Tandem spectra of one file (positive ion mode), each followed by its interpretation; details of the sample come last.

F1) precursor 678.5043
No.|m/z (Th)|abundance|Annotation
1|81.0360|1128|
2|89.0935|1246|
3|124.9975|1111|
4|132.0987|1229|
5|184.0714|9999|
6|314.1533|1010|
7|318.0020|1061|
8|322.2717|2744|C20H36NO2+
9|377.2707|993|
10|678.4974|2054|
Assignment: phosphatidylcholine; PC 28:0; C36H72NO8P; [M+H]+. Sum composition; the individual chains are not resolved. Retention 7.9 min.

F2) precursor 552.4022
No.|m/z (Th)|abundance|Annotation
1|86.0963|1238|C5H12N+
2|104.1062|3237|C5H14NO+
3|125.1064|1295|
4|159.0952|1371|
5|165.1801|1295|
6|184.0722|9999|
7|185.0732|2038|
8|258.1025|2076|
9|279.9336|1200|
10|505.2034|1219|
Assignment: Level 3: LPC 20:0 | C28H58NO7P | [M+H]+. Retention 8.2 min.

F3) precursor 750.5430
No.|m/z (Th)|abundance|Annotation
1|86.0928|1291|
2|184.0743|9999|
3|185.0800|941|
4|339.2849|1732|
5|361.2732|3073|C23H37O3+
6|387.2937|901|
7|390.2768|1101|
8|605.5519|1131|C39H73O4+ loss of C4H4NO3P
9|606.5585|1131|C42H72NO+ loss of CH5O6P
10|609.5248|1111|C41H69O3+ loss of C2H8NO4P
Assignment: Ion formula probably C43H77NO7P+. Confidence 0.75. Retention 10.0 min.

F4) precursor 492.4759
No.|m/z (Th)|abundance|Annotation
1|82.9476|6381|
2|107.9655|5620|
3|158.9686|7333|
4|225.8796|5620|
5|236.2283|7143|
6|240.2693|6284|C16H34N+
7|251.0396|5429|
8|264.2691|8949|C18H34N+
9|265.2823|9999|
10|371.0867|5331|
Assignment: Level 3: Cer 18:1;O2/14:0 | C32H63NO3 | [M+H-H2O]+. Retention 11.3 min.

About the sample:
Species: Homo sapiens
Instrument: maXis
Study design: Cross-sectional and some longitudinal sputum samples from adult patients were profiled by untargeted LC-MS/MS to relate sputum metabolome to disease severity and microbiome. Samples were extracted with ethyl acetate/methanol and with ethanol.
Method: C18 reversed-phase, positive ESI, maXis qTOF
Material: sputum
Study: Cross Sectional CF Sputum Samples
Tags: cystic fibrosis, sputum
